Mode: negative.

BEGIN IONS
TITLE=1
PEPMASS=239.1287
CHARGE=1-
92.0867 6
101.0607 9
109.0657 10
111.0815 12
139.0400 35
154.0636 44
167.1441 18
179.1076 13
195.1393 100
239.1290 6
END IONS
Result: The ion is C13H19O4-. Retention 12.6 min. Energy setting: 40.
Annotated peaks: 101.0607 C5H9O2- | 109.0657 C7H9O- | 111.0815 C7H11O- | 139.0400 C7H7O3- | 154.0636 C8H10O3-• | 167.1441 C11H19O- | 179.1076 C11H15O2- | 195.1393 C12H19O2- | 239.1290 C13H19O4- precursor

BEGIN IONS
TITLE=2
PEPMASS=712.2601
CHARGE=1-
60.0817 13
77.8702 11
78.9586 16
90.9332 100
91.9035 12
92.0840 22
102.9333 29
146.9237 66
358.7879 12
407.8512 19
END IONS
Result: No confident match or formula. Retention 13.2 min. Energy setting: 40.

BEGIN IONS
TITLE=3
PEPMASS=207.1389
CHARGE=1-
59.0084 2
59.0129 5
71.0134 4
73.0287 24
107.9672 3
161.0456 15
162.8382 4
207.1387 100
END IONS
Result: The ion is C13H19O2-. Retention 11.9 min. Energy setting: 40.
Annotated peaks: 59.0129 C2H3O2- | 71.0134 C3H3O2- | 73.0287 C3H5O2- | 207.1387 C13H19O2- precursor

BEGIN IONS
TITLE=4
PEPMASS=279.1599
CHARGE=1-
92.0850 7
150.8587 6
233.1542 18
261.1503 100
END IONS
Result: The ion is C16H23O4-. Retention 12.1 min. Energy setting: 40.
Annotated peaks: 233.1542 C15H21O2- | 261.1503 C16H21O3-

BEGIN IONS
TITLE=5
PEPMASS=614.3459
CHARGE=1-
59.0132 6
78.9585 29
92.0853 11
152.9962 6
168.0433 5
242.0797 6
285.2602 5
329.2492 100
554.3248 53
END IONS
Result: Fragments are those of a lysophosphatidylcholine. Mass fits LPC 22:5, C30H52NO7P, as [M+HCOO]-. Retention 13.2 min. Energy setting: 40.
Annotated peaks: 59.0132 C2H3O2- | 78.9585 O3P- | 152.9962 C3H6O5P- | 168.0433 C4H11NO4P- | 242.0797 C7H17NO6P- | 329.2492 C22H33O2- | 554.3248 C29H49NO7P-

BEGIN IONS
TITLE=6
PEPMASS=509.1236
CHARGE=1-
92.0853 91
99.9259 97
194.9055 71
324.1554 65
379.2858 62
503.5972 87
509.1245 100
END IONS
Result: Unknown. Retention 13.2 min. Energy setting: 40.

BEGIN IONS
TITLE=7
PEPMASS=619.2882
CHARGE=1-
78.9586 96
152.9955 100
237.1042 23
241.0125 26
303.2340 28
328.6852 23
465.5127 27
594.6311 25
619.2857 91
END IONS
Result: Fragments are those of a lysophosphatidylinositol. Mass fits LPI 20:4, C29H49O12P, as [M-H]-. The chain is known only by its carbons and double bonds. Retention 12.8 min. Energy setting: 40.
Annotated peaks: 78.9586 O3P- | 152.9955 C3H6O5P- | 241.0125 C6H10O8P- | 303.2340 C20H31O2- | 619.2857 C29H48O12P- precursor

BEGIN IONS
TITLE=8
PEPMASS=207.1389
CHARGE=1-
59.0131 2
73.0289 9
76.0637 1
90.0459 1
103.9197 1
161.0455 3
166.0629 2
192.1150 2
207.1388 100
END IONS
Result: The ion is C13H19O2-. Retention 12.2 min. Energy setting: 40.
Annotated peaks: 59.0131 C2H3O2- | 73.0289 C3H5O2- | 192.1150 C12H16O2-• | 207.1388 C13H19O2- precursor

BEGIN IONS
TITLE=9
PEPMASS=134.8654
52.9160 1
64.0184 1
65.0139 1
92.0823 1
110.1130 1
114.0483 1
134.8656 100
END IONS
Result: Unassigned. Retention 12.1 min. Energy setting: 40.

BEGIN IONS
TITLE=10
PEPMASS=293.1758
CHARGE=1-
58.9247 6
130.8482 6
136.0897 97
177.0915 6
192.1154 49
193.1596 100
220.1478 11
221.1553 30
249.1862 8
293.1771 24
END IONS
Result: The ion is C17H25O4-. Retention 12.9 min. Energy setting: 40.
Annotated peaks: 136.0897 C9H12O-• | 177.0915 C11H13O2- | 192.1154 C12H16O2-• | 193.1596 C13H21O- | 220.1478 C14H20O2-• | 221.1553 C14H21O2- | 249.1862 C16H25O2- | 293.1771 C17H25O4- precursor

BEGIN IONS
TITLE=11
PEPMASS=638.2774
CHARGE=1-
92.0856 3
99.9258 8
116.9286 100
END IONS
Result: Not annotated. Retention 13.6 min. Energy setting: 40.

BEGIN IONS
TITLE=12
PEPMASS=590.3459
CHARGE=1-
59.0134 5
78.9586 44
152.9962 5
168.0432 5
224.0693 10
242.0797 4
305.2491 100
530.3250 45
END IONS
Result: Fragments are those of a lysophosphatidylcholine. Mass fits LPC 20:3, C28H52NO7P, as [M+HCOO]-. Retention 13.5 min. Energy setting: 40.
Annotated peaks: 59.0134 C2H3O2- | 78.9586 O3P- | 152.9962 C3H6O5P- | 168.0432 C4H11NO4P- | 224.0693 C7H15NO5P- | 305.2491 C20H33O2- | 530.3250 C27H49NO7P-

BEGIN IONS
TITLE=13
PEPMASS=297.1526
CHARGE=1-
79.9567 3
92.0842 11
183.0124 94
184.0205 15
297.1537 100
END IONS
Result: Ion C16H25O3S-, likely [M-H]- of C16H26O3S; structure open. Retention 13.2 min. Energy setting: 40.
Chance of each structure for C16H26O3S [M-H]-: 4-decan-3-ylbenzenesulfonic acid, CCCCCCCC(CC)c1ccc(S(=O)(=O)O)cc1 0.19 | 4-decan-2-ylbenzenesulfonic acid, CCCCCCCCC(C)c1ccc(S(=O)(=O)O)cc1 0.07 | 4-decylbenzenesulfonic acid, CCCCCCCCCCc1ccc(S(=O)(=O)O)cc1 0.05 | 4-decan-5-ylbenzenesulfonic acid, CCCCCC(CCCC)c1ccc(S(=O)(=O)O)cc1 0.04 | C10-LAS, CCCCCCC(CCC)c1ccc(S(=O)(=O)O)cc1 0.04 | none of these 0.61
Annotated peaks: 183.0124 C8H7O3S- | 184.0205 C8H8O3S-• | 297.1537 C16H25O3S- precursor

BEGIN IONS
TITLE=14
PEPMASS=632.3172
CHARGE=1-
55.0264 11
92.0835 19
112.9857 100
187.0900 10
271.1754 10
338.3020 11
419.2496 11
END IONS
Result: The ion is C28H52NNaO11P-. Another ion of the same compound would help confirm this. Retention 13.2 min. Energy setting: 40.
Annotated peaks: 112.9857 C2H2NaO4-

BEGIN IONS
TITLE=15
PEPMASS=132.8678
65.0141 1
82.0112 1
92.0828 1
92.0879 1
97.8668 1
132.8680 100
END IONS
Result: No confident match or formula. Retention 13.6 min. Energy setting: 40.

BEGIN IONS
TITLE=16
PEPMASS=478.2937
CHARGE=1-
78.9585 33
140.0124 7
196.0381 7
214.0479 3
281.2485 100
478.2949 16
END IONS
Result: Lipid: LPE 18:1 (C23H46NO7P, [M-H]-). Retention 13.7 min. Energy setting: 40.
Annotated peaks: 78.9585 O3P- | 140.0124 C2H7NO4P- | 196.0381 C5H11NO5P- | 281.2485 C18H33O2- | 478.2949 C23H45NO7P- precursor

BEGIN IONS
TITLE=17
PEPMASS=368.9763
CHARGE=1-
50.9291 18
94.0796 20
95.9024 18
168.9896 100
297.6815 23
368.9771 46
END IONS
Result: Not annotated. Retention 12.7 min. Energy setting: 40.

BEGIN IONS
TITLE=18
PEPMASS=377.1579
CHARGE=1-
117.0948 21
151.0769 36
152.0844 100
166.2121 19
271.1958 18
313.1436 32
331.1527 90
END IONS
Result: The ion is C18H26NaO7-. Another ion of the same compound would help confirm this. Retention 12.2 min. Energy setting: 40.
Annotated peaks: 151.0769 C9H11O2- | 152.0844 C9H12O2-• | 331.1527 C17H24NaO5-

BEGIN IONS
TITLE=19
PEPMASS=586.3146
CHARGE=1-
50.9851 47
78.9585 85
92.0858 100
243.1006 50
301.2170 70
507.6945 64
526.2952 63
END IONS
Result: Lipid: LPC 20:5 (C28H48NO7P, [M+HCOO]-). Retention 12.6 min. Energy setting: 40.
Annotated peaks: 78.9585 O3P- | 243.1006 C8H20O6P- | 301.2170 C20H29O2- | 526.2952 C27H45NO7P-

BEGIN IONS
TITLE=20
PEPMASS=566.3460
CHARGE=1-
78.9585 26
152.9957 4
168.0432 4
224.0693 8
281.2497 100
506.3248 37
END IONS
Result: [M+HCOO]- of LPC 18:1, C26H52NO7P (rule-based lipid annotation). Retention 13.7 min. Energy setting: 40.
Annotated peaks: 78.9585 O3P- | 152.9957 C3H6O5P- | 168.0432 C4H11NO4P- | 224.0693 C7H15NO5P- | 281.2497 C18H33O2- | 506.3248 C25H49NO7P-

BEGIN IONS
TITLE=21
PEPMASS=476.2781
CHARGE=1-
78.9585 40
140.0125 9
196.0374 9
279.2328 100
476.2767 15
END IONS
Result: Fragments are those of a lysophosphatidylethanolamine. Mass fits LPE 18:2, C23H44NO7P, as [M-H]-. Retention 13.1 min. Energy setting: 40.
Annotated peaks: 78.9585 O3P- | 140.0125 C2H7NO4P- | 196.0374 C5H11NO5P- | 279.2328 C18H31O2- | 476.2767 C23H43NO7P- precursor

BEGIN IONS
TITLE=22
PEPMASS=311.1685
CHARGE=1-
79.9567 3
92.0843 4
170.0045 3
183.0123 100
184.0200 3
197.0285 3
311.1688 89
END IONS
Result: Ion C17H27O3S-, likely [M-H]- of C17H28O3S; structure open. Retention 13.7 min. Energy setting: 40.
Chance of each structure for C17H28O3S [M-H]-: 4-undecan-3-ylbenzenesulfonic acid, CCCCCCCCC(CC)c1ccc(S(=O)(=O)O)cc1 0.13 | 4-undecan-6-ylbenzenesulfonic acid, CCCCCC(CCCCC)c1ccc(S(=O)(=O)O)cc1 0.11 | C11-LAS, CCCCCCC(CCCC)c1ccc(S(=O)(=O)O)cc1 0.07 | 4-undecan-2-ylbenzenesulfonic acid, CCCCCCCCCC(C)c1ccc(S(=O)(=O)O)cc1 0.07 | none of these 0.62
Annotated peaks: 183.0123 C8H7O3S- | 311.1688 C17H27O3S- precursor

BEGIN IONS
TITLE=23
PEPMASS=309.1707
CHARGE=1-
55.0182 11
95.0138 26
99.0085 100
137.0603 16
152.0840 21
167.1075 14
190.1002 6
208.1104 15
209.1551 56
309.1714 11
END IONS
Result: The ion is C17H25O5-. Retention 12.0 min. Energy setting: 40.
Annotated peaks: 55.0182 C3H3O- | 95.0138 C5H3O2- | 99.0085 C4H3O3- | 137.0603 C8H9O2- | 152.0840 C9H12O2-• | 167.1075 C10H15O2- | 208.1104 C12H16O3-• | 209.1551 C13H21O2- | 309.1714 C17H25O5- precursor

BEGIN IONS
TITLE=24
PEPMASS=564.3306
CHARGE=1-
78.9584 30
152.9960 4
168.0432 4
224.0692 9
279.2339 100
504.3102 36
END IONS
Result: [M+HCOO]- of LPC 18:2, C26H50NO7P (rule-based lipid annotation). Retention 13.1 min. Energy setting: 40.
Annotated peaks: 78.9584 O3P- | 152.9960 C3H6O5P- | 224.0692 C7H15NO5P- | 279.2339 C18H31O2- | 504.3102 C25H47NO7P-

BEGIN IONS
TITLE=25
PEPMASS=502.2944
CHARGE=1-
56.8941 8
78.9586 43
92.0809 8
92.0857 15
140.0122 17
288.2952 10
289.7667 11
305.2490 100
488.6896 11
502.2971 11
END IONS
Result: Level 3: LPE 20:3 | C25H46NO7P | [M-H]-. Retention 13.4 min. Energy setting: 40.
Annotated peaks: 78.9586 O3P- | 140.0122 C2H7NO4P- | 305.2490 C20H33O2- | 502.2971 C25H45NO7P- precursor

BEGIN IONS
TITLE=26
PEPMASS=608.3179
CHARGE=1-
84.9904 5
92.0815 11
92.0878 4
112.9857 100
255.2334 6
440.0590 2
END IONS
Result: The ion is C26H52NNaO11P-. Another ion of the same compound would help confirm this. Retention 13.6 min. Energy setting: 40.
Annotated peaks: 84.9904 CH2NaO3- | 112.9857 C2H2NaO4- | 255.2334 C16H31O2-

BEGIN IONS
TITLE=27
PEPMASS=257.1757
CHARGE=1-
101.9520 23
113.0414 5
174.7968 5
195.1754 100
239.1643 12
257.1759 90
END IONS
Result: Ion C14H25O4-, likely [M-H]- of C14H26O4; structure open. Class: Fatty Acyls. Retention 12.0 min. Energy setting: 40.
Chance of each structure for C14H26O4 [M-H]-: Tetradecanedioic acid, O=C(O)CCCCCCCCCCCCC(=O)O 0.16 | none of these 0.84
Annotated peaks: 195.1754 C13H23O- | 257.1759 C14H25O4- precursor

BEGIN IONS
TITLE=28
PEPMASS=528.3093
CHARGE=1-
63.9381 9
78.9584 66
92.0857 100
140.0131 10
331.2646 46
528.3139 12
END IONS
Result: [M-H]- of LPE 22:4, C27H48NO7P (rule-based lipid annotation). Retention 13.7 min. Energy setting: 40.
Annotated peaks: 78.9584 O3P- | 331.2646 C22H35O2- | 528.3139 C27H47NO7P- precursor

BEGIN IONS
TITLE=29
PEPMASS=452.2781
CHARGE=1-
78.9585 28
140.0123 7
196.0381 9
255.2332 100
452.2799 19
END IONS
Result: Level 3: LPE 16:0 | C21H44NO7P | [M-H]-. Retention 13.5 min. Energy setting: 40.
Annotated peaks: 78.9585 O3P- | 140.0123 C2H7NO4P- | 196.0381 C5H11NO5P- | 255.2332 C16H31O2- | 452.2799 C21H43NO7P- precursor

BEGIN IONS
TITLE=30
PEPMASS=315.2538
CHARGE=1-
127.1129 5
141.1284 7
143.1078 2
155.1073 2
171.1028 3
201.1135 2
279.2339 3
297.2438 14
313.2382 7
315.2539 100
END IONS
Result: [M-H]-, C18H36O4, CCCCCCCCC(O)C(O)CCCCCCCC(=O)O, 9,10-Dihydroxystearic acid [level 2] In shorthand, FA 18:0;O2. Chain isomers are possible. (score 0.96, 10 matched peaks). Retention 13.0 min. Energy setting: 40.
Annotated peaks: 127.1129 C8H15O- | 141.1284 C9H17O- | 155.1073 C9H15O2- | 171.1028 C9H15O3- | 201.1135 C10H17O4- | 279.2339 C18H31O2- | 297.2438 C18H33O3- | 315.2539 C18H35O4- precursor

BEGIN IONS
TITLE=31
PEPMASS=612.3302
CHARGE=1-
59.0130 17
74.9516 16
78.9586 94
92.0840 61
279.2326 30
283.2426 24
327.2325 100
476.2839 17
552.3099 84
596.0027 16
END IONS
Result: lysophosphatidylcholine; LPC 22:6; C30H50NO7P; [M+HCOO]-. Retention 13.0 min. Energy setting: 40.
Annotated peaks: 59.0130 C2H3O2- | 78.9586 O3P- | 279.2326 C18H31O2- | 283.2426 C21H31- | 327.2325 C22H31O2- | 552.3099 C29H47NO7P-

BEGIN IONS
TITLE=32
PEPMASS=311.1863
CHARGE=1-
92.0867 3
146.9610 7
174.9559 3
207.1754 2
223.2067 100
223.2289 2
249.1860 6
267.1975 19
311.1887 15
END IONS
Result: Ion C17H27O5-, likely [M-H]- of C17H28O5; structure open. Retention 12.7 min. Energy setting: 40.
Chance of each structure for C17H28O5 [M-H]-: 11-(2-hydroxy-3,4-dimethyl-5-oxofuran-2-yl)undecanoic acid, CC1=C(C)C(O)(CCCCCCCCCCC(=O)O)OC1=O 0.30 | COC(C)(C)CCCC(C)CC=C(C(=O)O)C(C)=CC(=O)O 0.07 | none of these 0.63
Annotated peaks: 223.2067 C15H27O- | 249.1860 C16H25O2- | 267.1975 C16H27O3- | 311.1887 C17H27O5- precursor

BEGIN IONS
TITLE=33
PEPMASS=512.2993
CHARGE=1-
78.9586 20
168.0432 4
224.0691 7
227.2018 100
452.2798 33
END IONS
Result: LPC 14:0, C22H46NO7P, [M+HCOO]-; lysophosphatidylcholine by its class-specific fragments. Retention 12.6 min. Energy setting: 40.
Annotated peaks: 78.9586 O3P- | 224.0691 C7H15NO5P- | 227.2018 C14H27O2- | 452.2798 C21H43NO7P-

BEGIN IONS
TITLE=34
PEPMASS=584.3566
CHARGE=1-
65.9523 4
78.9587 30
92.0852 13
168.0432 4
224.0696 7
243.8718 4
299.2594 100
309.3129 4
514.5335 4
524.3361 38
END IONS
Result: The ion is C27H55NO10P-. Retention 11.7 min. Energy setting: 40.
Annotated peaks: 78.9587 O3P- | 168.0432 C4H11NO4P- | 224.0696 C7H15NO5P- | 299.2594 C18H35O3- | 524.3361 C25H51NO8P-

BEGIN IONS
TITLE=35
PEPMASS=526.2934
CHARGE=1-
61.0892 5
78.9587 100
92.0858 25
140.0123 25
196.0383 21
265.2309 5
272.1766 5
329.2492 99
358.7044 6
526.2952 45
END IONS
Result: lysophosphatidylethanolamine; LPE 22:5; C27H46NO7P; [M-H]-. Retention 13.3 min. Energy setting: 40.
Annotated peaks: 78.9587 O3P- | 140.0123 C2H7NO4P- | 196.0383 C5H11NO5P- | 329.2492 C22H33O2- | 526.2952 C27H45NO7P- precursor

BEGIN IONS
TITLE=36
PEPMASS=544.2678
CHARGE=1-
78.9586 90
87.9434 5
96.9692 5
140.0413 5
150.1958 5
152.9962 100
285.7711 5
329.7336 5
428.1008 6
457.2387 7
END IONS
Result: Lipid LPS 20:4 (C26H44NO9P, [M-H]-); chains and positions are not fixed. Retention 12.9 min. Energy setting: 40.
Annotated peaks: 78.9586 O3P- | 96.9692 H2O4P- | 152.9962 C3H6O5P-

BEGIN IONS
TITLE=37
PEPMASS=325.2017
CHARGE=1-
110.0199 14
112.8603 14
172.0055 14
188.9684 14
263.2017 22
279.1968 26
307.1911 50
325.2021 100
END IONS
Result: The ion is C18H29O5-. Retention 11.8 min. Energy setting: 40.
Annotated peaks: 263.2017 C17H27O2- | 279.1968 C17H27O3- | 307.1911 C18H27O4- | 325.2021 C18H29O5- precursor

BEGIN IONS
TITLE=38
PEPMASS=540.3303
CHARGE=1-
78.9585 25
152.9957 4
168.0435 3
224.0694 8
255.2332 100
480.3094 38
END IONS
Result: Level 3: LPC 16:0 | C24H50NO7P | [M+HCOO]-. Retention 13.6 min. Energy setting: 40.
Annotated peaks: 78.9585 O3P- | 224.0694 C7H15NO5P- | 255.2332 C16H31O2- | 480.3094 C23H47NO7P-

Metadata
Source: Canis lupus familiaris
Acquired on: Thermo Q Exactive Orbitrap
Preparation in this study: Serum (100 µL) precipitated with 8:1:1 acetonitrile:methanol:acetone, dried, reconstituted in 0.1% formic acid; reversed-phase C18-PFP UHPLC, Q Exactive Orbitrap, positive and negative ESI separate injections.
Material: serum
This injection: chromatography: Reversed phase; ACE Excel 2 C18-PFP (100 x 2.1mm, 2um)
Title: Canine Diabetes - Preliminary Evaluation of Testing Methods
